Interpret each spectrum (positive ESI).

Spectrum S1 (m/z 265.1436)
123.0804=6% (C8H11O+)
137.0597=7% (C8H9O2+)
137.0961=6% (C9H13O+)
149.0596=100% (C9H9O2+)
165.0909=5% (C10H13O2+)
207.1379=6% (C13H19O2+ loss of C2H2O2)
219.1378=34% (C14H19O2+ loss of CH2O2)
247.1328=50% (C15H19O3+ loss of H2O)
247.1689=7%
265.1418=34% (precursor)
Result: Ion formula C15H21O4+; adduct and structure open. (p = 1.00). Retention time: 5.2 min.

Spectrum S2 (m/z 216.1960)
95.0856=13% (C7H11+)
97.1012=27% (C7H13+)
107.0855=23% (C8H11+)
111.0804=14% (C7H11O+)
121.1012=18% (C9H13+ loss of C3H13NO2)
125.0960=16%
163.1481=100% (C12H19+ loss of 2 H2O + NH3)
181.1586=51% (C12H21O+ loss of H2O + NH3)
198.1851=34% (C12H24NO+ loss of H2O)
216.1957=16% (precursor)
Result: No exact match. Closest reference: 3-hydroxylauric acid, CCCCCCCCCC(O)CC(=O)O ([M+H]+ 217.1798), shifted by -0.9840 (+HN -O). Ion C12H26NO2+, neutral C12H25NO2. Likely change: O replaced by NH (such as acid to amide). The scaffold is a hypothesis. Retention time: 5.8 min.

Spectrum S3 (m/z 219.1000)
145.0648=13% (C10H9O+ loss of C3H6O2)
147.0803=3% (C10H11O+ loss of C3H4O2)
149.0596=8% (C9H9O2+ loss of C4H6O)
163.0754=2% (C10H11O2+ loss of C3H4O)
173.0960=25% (C12H13O+ loss of CH2O2)
191.0702=12% (C11H11O3+ loss of C2H4)
191.1066=6% (C12H15O2+ loss of CO)
201.0910=16% (C13H13O2+ loss of H2O)
201.1273=5%
219.1015=100% (precursor)
Result: Ion formula C13H15O3+; adduct and structure open. (p = 1.00). Retention time: 6.5 min.

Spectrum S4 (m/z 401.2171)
101.0599=19% (C5H9O2+)
111.0442=58% (C6H7O2+)
129.0547=56% (C6H9O3+)
147.0653=12% (C6H11O4+)
183.1016=38% (C10H15O3+)
201.1122=100% (C10H17O4+)
255.1592=9% (C14H23O4+)
401.2184=4% (precursor)
Result: Ion formula C20H33O8+; adduct and structure open. Class: Carboxylic acids and derivatives. (p = 1.00). Retention time: 7.5 min.

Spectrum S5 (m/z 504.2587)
111.0440=23% (C6H7O2+)
133.0646=69% (C9H9O+)
173.0959=100% (C12H13O+)
185.0807=67% (C9H13O4+)
191.1066=30% (C12H15O2+)
203.0911=47% (C9H15O5+)
209.1169=50% (C12H17O3+)
335.1485=29% (C18H23O6+)
353.1592=31% (C18H25O7+)
469.2213=29% (C27H33O7+ loss of H2O + NH3)
Result: Ion C27H38NO8+, likely [M+NH4]+ of C27H34O8; structure open. (p = 0.98). Retention time: 7.7 min.
Possible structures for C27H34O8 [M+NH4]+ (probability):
- CC(C)(c1ccc(OCC(O)COC(=O)CCCCC(=O)O)cc1)c1ccc(OCC2CO2)cc1 (in silico), p=0.18
- other, p=0.82

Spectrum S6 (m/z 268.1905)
95.0856=11% (C7H11+)
107.0855=9% (C8H11+)
109.1013=12% (C8H13+)
121.1011=16% (C9H13+)
149.0962=10% (C10H13O+)
163.1479=12% (C12H19+)
198.1487=21% (C11H20NO2+ loss of C4H6O)
205.1587=14% (C14H21O+ loss of CH5NO2)
233.1534=26% (C15H21O2+ loss of H2O + NH3)
268.1902=100% (precursor)
Result: Ion formula C15H26NO3+; adduct and structure open. (p = 0.99). Retention time: 7.7 min.

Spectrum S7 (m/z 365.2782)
98.9754=3%
126.0525=36% (C4H9NNaO2+)
140.1433=5% (C9H18N+)
149.0596=6% (C9H9O2+)
153.1385=7% (C9H17N2+)
240.2319=10% (C15H30NO+)
262.2141=57% (C15H29NNaO+)
307.2717=55% (C17H36N2NaO+ loss of C2H2O2)
347.1525=10%
365.2782=100% (precursor)
Result: Lauramidopropyl betaine, CCCCCCCCCCCC(=O)NCCC[N+](C)(C)CC(=O)[O-] or a close isomer (C19H38N2O3, [M+Na]+). Class: Carboxylic acids and derivatives. (p = 0.90). Retention time: 9.6 min.
Possible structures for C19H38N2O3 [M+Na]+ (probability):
- Lauramidopropyl betaine, CCCCCCCCCCCC(=O)NCCC[N+](C)(C)CC(=O)[O-], p=0.90
- other, p=0.10

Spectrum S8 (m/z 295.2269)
95.0856=9% (C7H11+)
109.1012=30% (C8H13+)
137.0959=11% (C9H13O+)
149.1324=100% (C11H17+)
201.1635=12% (C15H21+ loss of C3H10O3)
219.1741=14% (C15H23O+ loss of C3H8O2)
237.1962=29%
259.2055=11% (C18H27O+ loss of 2 H2O)
277.2161=25% (C18H29O2+ loss of H2O)
295.2239=43% (precursor)
Result: Ion formula C18H31O3+; adduct and structure open. (p = 1.00). Retention time: 10.0 min.

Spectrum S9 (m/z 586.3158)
107.0493=4% (C7H7O+)
133.0649=14% (C9H9O+)
135.0804=100% (C9H11O+)
173.0961=12% (C12H13O+)
191.1068=7% (C12H15O2+)
285.1486=50% (C18H21O3+)
325.1801=52% (C21H25O3+)
419.2216=9% (C27H31O4+)
569.2900=68% (C36H41O6+ loss of NH3)
Result: Ion formula C36H44NO6+; adduct and structure open. Class: Benzene and substituted derivatives. (p = 0.98). Retention time: 13.3 min.

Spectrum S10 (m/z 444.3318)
121.0647=36% (C8H9O+)
133.0858=57%
165.0910=48% (C10H13O2+)
177.1119=10%
209.1170=25% (C12H17O3+)
227.1276=7% (C12H19O4+)
233.1899=18% (C16H25O+)
277.2162=28%
315.1801=100% (C16H27O6+)
427.3052=12% (C24H43O6+ loss of NH3)
Result: Ion formula C24H46NO6+; adduct and structure open. Class: Benzene and substituted derivatives. (p = 1.00). Retention time: 15.1 min.

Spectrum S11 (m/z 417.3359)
95.0855=17% (C7H11+)
97.0648=72% (C6H9O+)
109.1012=23% (C8H13+)
149.1323=14% (C11H17+)
177.1272=75% (C12H17O+)
205.1948=14%
269.1897=55%
381.3150=100% (C27H41O+ loss of 2 H2O)
399.3254=19% (C27H43O2+ loss of H2O)
417.3358=38% (precursor)
Result: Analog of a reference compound (CC(CCCC(C)C1CCC2C3C(O)C=C4CC(=O)CCC4(C)C3CCC12C)C(=O)O); mass difference -13.9793, +H2 -O. Formula C27H44O3, [M+H]+. The link is tentative. Retention time: 15.2 min.

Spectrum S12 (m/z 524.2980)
95.0854=4% (C7H11+)
104.1069=5% (C5H14NO+)
106.0498=14% (C3H8NO3+)
108.0443=5% (C6H6NO+)
109.1011=4% (C8H13+)
184.0732=9% (C5H15NO4P+)
339.2891=100% (C21H39O3+)
413.2055=12%
478.2303=7%
506.9586=7%
Result: Ion C24H47NO9P+, likely [M+H]+ of C24H46NO9P; structure open. Class: Glycerophospholipids. (p = 0.99). Retention time: 16.8 min.

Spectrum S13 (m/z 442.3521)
121.0648=37% (C8H9O+)
122.0686=6%
133.0858=30%
165.0909=36% (C10H13O2+)
177.1126=7%
183.1019=4% (C10H15O3+)
209.1164=16% (C12H17O3+)
247.2050=5%
271.1540=100% (C14H23O5+)
357.1476=16%
Result: Ion C25H48NO5+, likely [M+NH4]+ of C25H44O5; structure open. (p = 0.92). Retention time: 18.4 min.

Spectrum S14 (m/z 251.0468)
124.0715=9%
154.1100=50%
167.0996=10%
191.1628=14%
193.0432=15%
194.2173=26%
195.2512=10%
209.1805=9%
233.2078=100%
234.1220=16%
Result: No confident match or formula. Retention time: 19.1 min.

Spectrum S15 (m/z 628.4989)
97.1012=8% (C7H13+)
103.0389=17% (C4H7O3+)
117.0909=11% (C6H13O2+)
133.0857=100% (C6H13O3+)
167.9795=15%
177.1116=21% (C8H17O4+)
309.2787=22% (C20H37O2+)
447.2241=34%
460.4121=7%
508.2774=18%
Result: Ion C32H70NO10+, likely [M+NH4]+ of C32H66O10; structure open. Class: Organooxygen compounds. (p = 0.93). Retention time: 23.4 min.
Possible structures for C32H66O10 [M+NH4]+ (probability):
- CCCCCCCCCCCCCCOCCOCCOCCOCCOCCOCCOCCOCCOCCO, p=0.50
- other, p=0.50

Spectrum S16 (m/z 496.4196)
97.1011=6% (C7H13+)
104.1070=26%
117.0910=5% (C6H13O2+)
133.0858=100%
177.1118=26%
184.0732=18%
195.1225=5% (C8H19O5+)
239.1485=6% (C10H23O6+)
283.1751=17% (C12H27O7+)
285.2786=4%
Result: Ion formula C26H58NO7+; adduct and structure open. Class: Organooxygen compounds. (p = 0.96). Retention time: 24.4 min.

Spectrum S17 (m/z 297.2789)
95.0856=12% (C7H11+)
97.1012=7% (C7H13+)
109.1012=8% (C8H13+)
121.1012=5% (C9H13+)
123.1168=4% (C9H15+)
135.1167=8% (C10H15+)
149.1324=5% (C11H17+)
261.2576=7% (C19H33+ loss of 2 H2O)
279.2680=29% (C19H35O+ loss of H2O)
297.2786=100% (precursor)
Result: Ion C19H37O2+, likely [M+H]+ of C19H36O2; structure open. (p = 0.86). Retention time: 28.3 min.

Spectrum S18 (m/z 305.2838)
97.1012=12% (C7H13+)
109.1012=7% (C8H13+)
111.1169=13% (C8H15+)
123.1168=6% (C9H15+)
135.0803=7% (C9H11O+)
135.1168=6% (C10H15+)
137.0959=6% (C9H13O+)
161.0960=11%
287.2733=11% (C21H35+ loss of H2O)
305.2836=100% (precursor)
Result: Ion formula C21H37O+; adduct and structure open. (p = 0.97). Retention time: 29.1 min.

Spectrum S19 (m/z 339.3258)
95.0856=100% (C7H11+)
97.1012=48% (C7H13+)
109.1012=79% (C8H13+)
111.1169=32% (C8H15+)
121.1012=36% (C9H13+)
123.1168=51% (C9H15+)
135.1169=32% (C10H15+)
149.1323=22% (C11H17+)
303.3044=21% (C22H39+ loss of 2 H2O)
339.3226=57% (precursor)
Result: Level 3: C22H42O2 | [M+H]+ | FA 22:1 or isomer. The chain is known only by its carbons and double bonds. Compound class: fatty acid. Retention time: 33.8 min.

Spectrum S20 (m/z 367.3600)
95.0856=39% (C7H11+)
97.1011=42% (C7H13+)
109.1011=100% (C8H13+)
111.1168=37% (C8H15+)
121.1010=27% (C9H13+)
123.1168=56% (C9H15+)
125.0959=26% (C8H13O+)
137.1323=31% (C10H17+)
149.1323=48% (C11H17+)
151.1481=30% (C11H19+)
Result: Ion C24H47O2+, likely [M+H]+ of C24H46O2; structure open. (p = 0.94). Retention time: 37.3 min.

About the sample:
Species: Homo sapiens
Instrument: LTQ Orbitrap Velos
Preparation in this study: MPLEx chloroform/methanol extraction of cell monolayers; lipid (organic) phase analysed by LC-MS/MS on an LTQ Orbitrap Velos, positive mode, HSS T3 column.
Run details: method: lipidomics LC-MS/MS positive mode, HSS T3 column, LTQ Orbitrap Velos; material: primary human airway epithelial cells; time: 0 h; treatment: icMERS-CoV infection
Dataset: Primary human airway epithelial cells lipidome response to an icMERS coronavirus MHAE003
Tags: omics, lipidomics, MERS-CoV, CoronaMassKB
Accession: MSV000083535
